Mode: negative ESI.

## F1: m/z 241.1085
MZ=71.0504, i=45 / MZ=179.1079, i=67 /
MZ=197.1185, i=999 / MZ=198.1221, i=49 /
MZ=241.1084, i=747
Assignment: C12H17O5-; most likely C12H18O5 as [M-H]-. No structure assigned. Collision energy 27.5.
Fragment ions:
71.0504 C4H7O-
179.1079 C11H15O2- (loss of CH2O3)
197.1185 C11H17O3- (loss of CO2)
241.1084 precursor

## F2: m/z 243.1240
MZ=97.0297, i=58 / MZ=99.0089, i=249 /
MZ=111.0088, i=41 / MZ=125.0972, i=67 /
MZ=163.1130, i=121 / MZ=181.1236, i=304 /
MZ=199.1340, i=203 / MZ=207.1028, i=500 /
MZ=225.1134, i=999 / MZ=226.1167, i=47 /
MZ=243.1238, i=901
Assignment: Level 2: 4-Oxododecanedioic acid | C12H20O5 | [M-H]- | OC(=O)CCC(=O)CCCCCCCC(=O)O. Compound class: Keto acids and derivatives. Collision energy 27.5.
Fragment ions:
97.0297 C5H5O2-
99.0089 C4H3O3- (piece *C(=O)CCC(=O)O)
125.0972 C8H13O-
163.1130 C11H15O- (loss of CH4O4)
181.1236 C11H17O2- (loss of CH2O3)
199.1340 C11H19O3- (loss of CO2)
207.1028 C12H15O3- (loss of 2 H2O)
225.1134 C12H17O4- (loss of H2O)
243.1238 precursor

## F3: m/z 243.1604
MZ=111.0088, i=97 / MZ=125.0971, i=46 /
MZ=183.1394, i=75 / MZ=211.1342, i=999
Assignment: C13H23O4-; most likely C13H24O4 as [M-H]-. No structure assigned. Collision energy 27.5.
Fragment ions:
111.0088 C5H3O3-
125.0971 C8H13O-
183.1394 C11H19O2- (loss of C2H4O2)
211.1342 C12H19O3- (loss of CH4O)
Chance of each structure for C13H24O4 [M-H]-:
12-methoxy-12-oxododecanoic acid, COC(=O)CCCCCCCCCCC(=O)O (0.19)
other (0.81)

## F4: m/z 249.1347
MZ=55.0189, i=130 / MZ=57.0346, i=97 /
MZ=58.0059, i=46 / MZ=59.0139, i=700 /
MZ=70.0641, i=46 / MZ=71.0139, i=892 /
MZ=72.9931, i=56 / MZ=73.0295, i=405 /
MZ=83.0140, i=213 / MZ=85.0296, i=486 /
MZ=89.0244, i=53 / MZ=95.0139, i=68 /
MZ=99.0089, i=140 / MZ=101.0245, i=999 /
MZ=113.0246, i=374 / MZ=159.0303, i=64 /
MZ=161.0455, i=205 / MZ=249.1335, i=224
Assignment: C11H21O6-; most likely C11H22O6 as [M-H]-. No structure assigned. Collision energy 27.5.
Fragment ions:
55.0189 C3H3O-
57.0346 C3H5O-
59.0139 C2H3O2-
71.0139 C3H3O2-
72.9931 C2HO3-
73.0295 C3H5O2-
83.0140 C4H3O2-
85.0296 C4H5O2-
89.0244 C3H5O3-
95.0139 C5H3O2-
99.0089 C4H3O3-
101.0245 C4H5O3-
113.0246 C5H5O3-
161.0455 C6H9O5- (loss of C5H12O)
249.1335 precursor

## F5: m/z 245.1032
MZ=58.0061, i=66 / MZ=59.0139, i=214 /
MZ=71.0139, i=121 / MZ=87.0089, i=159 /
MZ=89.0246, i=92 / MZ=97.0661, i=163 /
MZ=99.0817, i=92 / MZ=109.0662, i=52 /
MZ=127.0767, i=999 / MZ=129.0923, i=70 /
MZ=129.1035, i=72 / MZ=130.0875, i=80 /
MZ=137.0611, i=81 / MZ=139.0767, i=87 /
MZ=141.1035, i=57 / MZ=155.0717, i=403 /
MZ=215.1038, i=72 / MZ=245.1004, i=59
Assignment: The ion is C11H17O6-. Collision energy 27.5.
Fragment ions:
59.0139 C2H3O2-
71.0139 C3H3O2-
87.0089 C3H3O3-
89.0246 C3H5O3-
97.0661 C6H9O-
99.0817 C6H11O-
109.0662 C7H9O-
127.0767 C7H11O2-
129.0923 C7H13O2-
137.0611 C8H9O2-
139.0767 C8H11O2-
155.0717 C8H11O3- (loss of C3H6O3)

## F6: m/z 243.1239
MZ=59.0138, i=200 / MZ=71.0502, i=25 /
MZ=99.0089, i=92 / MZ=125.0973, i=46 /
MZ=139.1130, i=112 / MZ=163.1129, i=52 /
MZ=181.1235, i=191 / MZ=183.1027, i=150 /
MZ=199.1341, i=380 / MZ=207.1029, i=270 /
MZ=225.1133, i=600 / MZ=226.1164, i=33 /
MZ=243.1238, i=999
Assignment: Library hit: 4-Oxododecanedioic acid; C12H20O5; [M-H]-; O=C(O)CCCCCCCC(=O)CCC(=O)O. Shorthand FA 12:2;O3. Compound class: Organic acids and derivatives > Keto acids and derivatives. Collision energy 27.5.
Fragment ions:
59.0138 C2H3O2- acetate or sugar cross-ring ion
71.0502 C4H7O-
99.0089 C4H3O3- (piece *C(=O)CCC(=O)O)
125.0973 C8H13O-
163.1129 C11H15O- (loss of CH4O4)
181.1235 C11H17O2- (loss of CH2O3)
183.1027 C10H15O3- (loss of C2H4O2)
199.1341 C11H19O3- (loss of CO2)
207.1029 C12H15O3- (loss of 2 H2O)
225.1133 C12H17O4- (loss of H2O)
243.1238 precursor

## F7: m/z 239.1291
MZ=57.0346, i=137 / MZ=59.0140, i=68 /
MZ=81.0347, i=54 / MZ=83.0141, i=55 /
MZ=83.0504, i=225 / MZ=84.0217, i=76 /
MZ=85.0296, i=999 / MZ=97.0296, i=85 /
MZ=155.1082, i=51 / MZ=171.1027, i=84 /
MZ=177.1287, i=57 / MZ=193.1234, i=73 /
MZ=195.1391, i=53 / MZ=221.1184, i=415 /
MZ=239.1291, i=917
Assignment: The ion is C13H19O4-. Collision energy 27.5.
Fragment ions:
57.0346 C3H5O-
59.0140 C2H3O2-
81.0347 C5H5O-
83.0141 C4H3O2-
83.0504 C5H7O-
85.0296 C4H5O2-
97.0296 C5H5O2-
155.1082 C9H15O2- (loss of C4H4O2)
171.1027 C9H15O3- (loss of C4H4O)
177.1287 C12H17O- (loss of CH2O3)
193.1234 C12H17O2- (loss of CH2O2)
195.1391 C12H19O2- (loss of CO2)
221.1184 C13H17O3- (loss of H2O)
239.1291 precursor

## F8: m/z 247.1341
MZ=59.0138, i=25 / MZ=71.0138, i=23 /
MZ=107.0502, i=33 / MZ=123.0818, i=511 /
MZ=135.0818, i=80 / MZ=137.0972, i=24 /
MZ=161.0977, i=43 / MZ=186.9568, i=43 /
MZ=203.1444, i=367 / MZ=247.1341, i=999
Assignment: C15H19O3-; most likely C15H20O3 as [M-H]-. No structure assigned. Collision energy 27.5.
Fragment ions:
59.0138 C2H3O2-
71.0138 C3H3O2-
107.0502 C7H7O-
123.0818 C8H11O-
135.0818 C9H11O-
137.0972 C9H13O-
161.0977 C11H13O- (loss of C4H6O2)
203.1444 C14H19O- (loss of CO2)
247.1341 precursor
Chance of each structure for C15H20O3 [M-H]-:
Rupestonic acid, C=C(C(=O)O)C1CCC(C)C2CC(=O)C(C)=C2C1 (0.16)
C=C(C(=O)O)C1CCCC2(C)CC(=O)C(C)=C2C1 (0.06)
Phellilin A, CC(=CC(=O)O)C1CC2=C(C1)C(C)(C)CCC2=O (0.04)
Pterodonoic acid, C=C(C(=O)O)C1CCC2(C)CCC(=O)C(C)=C2C1 (0.04)
C=C(C(=O)O)C1CCC(C)C2CCC(=O)C=C2C1 (0.03)
other (0.67)

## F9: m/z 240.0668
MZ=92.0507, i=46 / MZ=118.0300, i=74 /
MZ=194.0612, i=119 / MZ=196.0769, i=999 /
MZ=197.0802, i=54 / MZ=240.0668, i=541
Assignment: The ion is C14H10NO3-. Class: Benzene and substituted derivatives. Collision energy 27.5.
Fragment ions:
92.0507 C6H6N-
118.0300 C7H4NO-
194.0612 C13H8NO- (loss of CH2O2)
196.0769 C13H10NO- (loss of CO2)
240.0668 precursor

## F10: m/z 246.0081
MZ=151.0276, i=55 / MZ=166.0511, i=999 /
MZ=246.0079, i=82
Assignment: C8H8NO6S-; most likely C8H9NO6S as [M-H]-. No structure assigned. Class: Organic sulfuric acids and derivatives. Collision energy 27.5.
Fragment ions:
166.0511 C8H8NO3- (loss of SO3)
246.0079 precursor

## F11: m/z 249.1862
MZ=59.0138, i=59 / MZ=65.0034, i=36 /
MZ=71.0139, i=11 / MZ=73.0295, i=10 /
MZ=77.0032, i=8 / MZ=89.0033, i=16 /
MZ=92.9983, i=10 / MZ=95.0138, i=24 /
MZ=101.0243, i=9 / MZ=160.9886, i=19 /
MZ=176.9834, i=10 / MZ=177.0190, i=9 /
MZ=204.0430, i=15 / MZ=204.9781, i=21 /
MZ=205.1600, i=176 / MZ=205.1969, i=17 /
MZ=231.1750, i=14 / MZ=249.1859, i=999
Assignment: C16H25O2-; most likely C16H26O2 as [M-H]-. No structure assigned. Collision energy 27.5.
Fragment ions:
59.0138 C2H3O2-
65.0034 C4HO-
71.0139 C3H3O2-
73.0295 C3H5O2-
95.0138 C5H3O2-
205.1600 C14H21O- (loss of C2H4O)
205.1969 C15H25- (loss of CO2)
231.1750 C16H23O- (loss of H2O)
249.1859 precursor

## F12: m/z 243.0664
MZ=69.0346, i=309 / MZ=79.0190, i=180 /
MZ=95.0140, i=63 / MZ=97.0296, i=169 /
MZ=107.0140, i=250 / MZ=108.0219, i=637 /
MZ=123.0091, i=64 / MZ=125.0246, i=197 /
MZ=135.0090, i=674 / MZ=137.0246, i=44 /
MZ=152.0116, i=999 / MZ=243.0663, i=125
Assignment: C14H11O4-; most likely C14H12O4 as [M-H]-. No structure assigned. Class: Benzene and substituted derivatives. Collision energy 27.5.
Fragment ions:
69.0346 C4H5O-
79.0190 C5H3O-
95.0140 C5H3O2-
97.0296 C5H5O2-
108.0219 C6H4O2-•
125.0246 C6H5O3-
137.0246 C7H5O3-
152.0116 C7H4O4-•
243.0663 precursor
Chance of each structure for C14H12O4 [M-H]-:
Benzyl 2,5-dihydroxybenzoate, O=C(OCc1ccccc1)c1cc(O)ccc1O (0.49)
1-(2,5-dihydroxyphenyl)-2-hydroxy-2-phenylethanone, O=C(c1cc(O)ccc1O)C(O)c1ccccc1 (0.05)
other (0.46)

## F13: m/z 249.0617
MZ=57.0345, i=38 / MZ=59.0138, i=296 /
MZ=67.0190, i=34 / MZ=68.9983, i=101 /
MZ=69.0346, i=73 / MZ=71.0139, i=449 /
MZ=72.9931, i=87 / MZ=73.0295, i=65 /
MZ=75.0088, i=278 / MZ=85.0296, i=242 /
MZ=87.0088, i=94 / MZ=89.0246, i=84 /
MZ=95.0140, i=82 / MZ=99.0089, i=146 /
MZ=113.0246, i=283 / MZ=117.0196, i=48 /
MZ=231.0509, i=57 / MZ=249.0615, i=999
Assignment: C9H13O8-; most likely C9H14O8 as [M-H]-. No structure assigned. Collision energy 27.5.
Fragment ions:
57.0345 C3H5O-
59.0138 C2H3O2-
67.0190 C4H3O-
68.9983 C3HO2-
69.0346 C4H5O-
71.0139 C3H3O2-
72.9931 C2HO3-
73.0295 C3H5O2-
75.0088 C2H3O3-
85.0296 C4H5O2-
87.0088 C3H3O3-
89.0246 C3H5O3-
95.0140 C5H3O2-
99.0089 C4H3O3-
113.0246 C5H5O3-
117.0196 C4H5O4-
231.0509 C9H11O7- (loss of H2O)
249.0615 precursor

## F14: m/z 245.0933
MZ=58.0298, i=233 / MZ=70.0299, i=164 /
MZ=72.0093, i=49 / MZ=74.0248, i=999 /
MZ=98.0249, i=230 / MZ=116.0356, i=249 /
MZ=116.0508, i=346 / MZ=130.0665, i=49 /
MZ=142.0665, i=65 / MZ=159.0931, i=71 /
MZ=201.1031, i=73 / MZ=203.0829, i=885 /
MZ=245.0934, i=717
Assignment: [M-H]-, C13H14N2O3, CC(=O)NC(Cc1c[nH]c2ccccc12)C(=O)O, N-Acetyltryptophan [level 2]. Class: Carboxylic acids and derivatives. Collision energy 27.5.
Fragment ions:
58.0298 C2H4NO-
70.0299 C3H4NO-
72.0093 C2H2NO2-
74.0248 C2H4NO2- glycinate
98.0249 C4H4NO2-
116.0356 C4H6NO3- (piece *C(NC(C)=O)C(=O)O)
116.0508 C8H6N- (piece *c1c[nH]c2ccccc12)
130.0665 C9H8N- (piece *Cc1c[nH]c2ccccc12)
142.0665 C10H8N-
159.0931 C10H11N2- (loss of C3H2O3)
201.1031 C12H13N2O- (loss of CO2)
203.0829 C11H11N2O2- (loss of C2H2O)
245.0934 precursor

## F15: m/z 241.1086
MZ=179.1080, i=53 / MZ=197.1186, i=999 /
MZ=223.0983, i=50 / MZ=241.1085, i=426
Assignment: C12H17O5-; most likely C12H18O5 as [M-H]-. No structure assigned. Collision energy 27.5.
Fragment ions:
179.1080 C11H15O2- (loss of CH2O3)
197.1186 C11H17O3- (loss of CO2)
223.0983 C12H15O4- (loss of H2O)
241.1085 precursor

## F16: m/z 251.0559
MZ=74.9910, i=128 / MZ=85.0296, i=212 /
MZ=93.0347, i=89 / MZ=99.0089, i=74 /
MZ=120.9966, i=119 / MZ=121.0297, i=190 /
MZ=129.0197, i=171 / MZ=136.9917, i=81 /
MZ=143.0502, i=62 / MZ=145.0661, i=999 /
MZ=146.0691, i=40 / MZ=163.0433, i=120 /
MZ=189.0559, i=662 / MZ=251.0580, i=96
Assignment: C12H11O6-; most likely C12H12O6 as [M-H]-. No structure assigned. Collision energy 27.5.
Fragment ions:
85.0296 C4H5O2-
93.0347 C6H5O-
99.0089 C4H3O3-
121.0297 C7H5O2-
129.0197 C5H5O4-
143.0502 C10H7O-
145.0661 C10H9O-
189.0559 C11H9O3- (loss of CH2O3)
251.0580 precursor

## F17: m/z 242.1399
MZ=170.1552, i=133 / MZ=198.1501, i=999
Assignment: C12H20NO4-; most likely C12H21NO4 as [M-H]-. No structure assigned. Class: Carboxylic acids and derivatives. Collision energy 27.5.
Fragment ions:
170.1552 C10H20NO- (loss of C2O3)
198.1501 C11H20NO2- (loss of CO2)

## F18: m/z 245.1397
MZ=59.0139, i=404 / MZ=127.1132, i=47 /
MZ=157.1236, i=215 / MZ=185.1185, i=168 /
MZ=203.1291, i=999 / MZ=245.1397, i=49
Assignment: The ion is C12H21O5-. Collision energy 27.5.
Fragment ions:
59.0139 C2H3O2-
127.1132 C8H15O-
157.1236 C9H17O2- (loss of C3H4O3)
185.1185 C10H17O3- (loss of C2H4O2)
203.1291 C10H19O4- (loss of C2H2O)
245.1397 precursor

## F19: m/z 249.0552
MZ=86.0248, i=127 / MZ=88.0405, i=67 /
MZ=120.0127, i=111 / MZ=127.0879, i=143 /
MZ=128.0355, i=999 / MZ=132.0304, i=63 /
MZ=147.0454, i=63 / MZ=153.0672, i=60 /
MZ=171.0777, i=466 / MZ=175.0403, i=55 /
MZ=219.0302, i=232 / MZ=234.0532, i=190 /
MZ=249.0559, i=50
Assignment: Tentative: gamma-Glutamylcysteine (C8H14N2O5S, [M-H]-), OC(CCC(N)C(=O)O)=NC(CS)C(=O)O, or a close isomer. Belongs to Organic acids and derivatives > Carboxylic acids and derivatives. Collision energy 27.5.
Fragment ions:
86.0248 C3H4NO2-
120.0127 C3H6NO2S-
127.0879 C6H11N2O-
128.0355 C5H6NO3-
153.0672 C7H9N2O2- (loss of CH4O3S)
171.0777 C7H11N2O3- (loss of CH2O2S)
249.0559 precursor

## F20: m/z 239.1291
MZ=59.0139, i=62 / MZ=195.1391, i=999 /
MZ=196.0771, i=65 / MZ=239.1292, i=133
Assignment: The ion is C13H19O4-. Collision energy 27.5.
Fragment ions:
59.0139 C2H3O2-
195.1391 C12H19O2- (loss of CO2)
239.1292 precursor

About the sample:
Study organism: Phyllostachys edulis
Instrument: Q Exactive
Study: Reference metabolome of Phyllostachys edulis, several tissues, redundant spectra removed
